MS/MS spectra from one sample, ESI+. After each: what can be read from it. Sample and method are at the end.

{"spectrum": "F1", "precursor_mz": 261.1236, "z": "1+", "moz": [84.0818,91.0547,96.0476,98.0597,99.0622,107.0487,108.0523,113.0704,116.0718,119.0489,120.0807,127.0824,136.0755,137.0769,147.0429,153.0656,154.0740,155.0810,170.0609,188.1075,219.1115,233.1268,261.1238], "I": [0.015,0.031,0.012,0.120,0.010,0.381,0.024,0.076,0.045,0.039,0.058,0.010,0.477,0.041,0.041,0.019,0.202,0.206,0.010,0.023,0.024,0.067,1.000], "label": ["","C7H7+ (C7H10N2O3 lost)","","C5H8NO+ (C9H9NO2 lost)","","C7H7O+ (C7H10N2O2 lost)","","C5H9N2O+ (C9H8O2 lost)","","C8H7O+ (C6H10N2O2 lost)","","","C8H10NO+ (C6H7NO2 lost)","","C9H7O2+ (C5H10N2O lost)","C7H9N2O2+ (C7H8O lost)","C7H10N2O2+•","C7H11N2O2+ (C7H6O lost)","","C12H14NO+ (C2H3NO2 lost)","","C13H17N2O2+ (CO lost)","C14H17N2O3+ (precursor)"]}
Annotation: [M+H]+ of C14H16N2O3. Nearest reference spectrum cyclo(tyrosyl-prolyl), O=C1C(Cc2ccc(O)cc2)N=C(O)C2CCCN12; the fit is partial, so an isomer is as likely. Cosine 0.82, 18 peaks. tR 93 s.

{"spectrum": "F2", "precursor_mz": 385.2444, "z": "1+", "moz": [84.0442,84.0809,86.0966,102.0545,110.0712,116.0705,129.1013,147.1125,155.0915,167.0817,173.0918,185.0912,185.1653,195.0762,196.0604,213.1604,217.1317,244.1654,245.1689,259.0749,266.1250,270.1808,286.1764,315.1517,341.6826,342.1830,363.1773,385.2442], "I": [0.142,0.137,0.167,0.099,0.191,0.360,0.073,0.088,0.078,0.231,1.000,0.075,0.269,0.155,0.171,0.195,0.159,0.595,0.146,0.122,0.076,0.092,0.138,0.129,0.098,0.089,0.176,0.085], "label": ["C4H6NO+","C5H10N+","C5H12N+","C4H8NO2+","C5H8N3+","C5H10NO2+","C6H13N2O+","C6H15N2O2+","C6H11N4O+","C8H11N2O2+","C7H13N2O3+","C8H13N2O3+","C10H21N2O+","C9H11N2O3+ (C9H22N2O2 lost)","C9H10NO4+ (C9H23N3O lost)","C11H21N2O2+ (C7H12N2O3 lost)","","C11H22N3O3+ (C7H11NO2 lost)","","","","C13H24N3O3+ (C5H9NO2 lost)","C13H24N3O4+ (C5H9NO lost)","","","","","C18H33N4O5+ (precursor)"]}
Annotation: Ion C18H33N4O5+, likely [M+H]+ of C18H32N4O5; structure open. Confidence 1.00. tR 124 s.

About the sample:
Source given for the study: Homo sapiens
Instrument: maXis
Setting: aerobic
Medium: brain heart infusion broth
Method: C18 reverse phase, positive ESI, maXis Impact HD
Extract: SPE, 100% methanol elution
Material: culture supernatant
Study: HMP cultures full set
MassIVE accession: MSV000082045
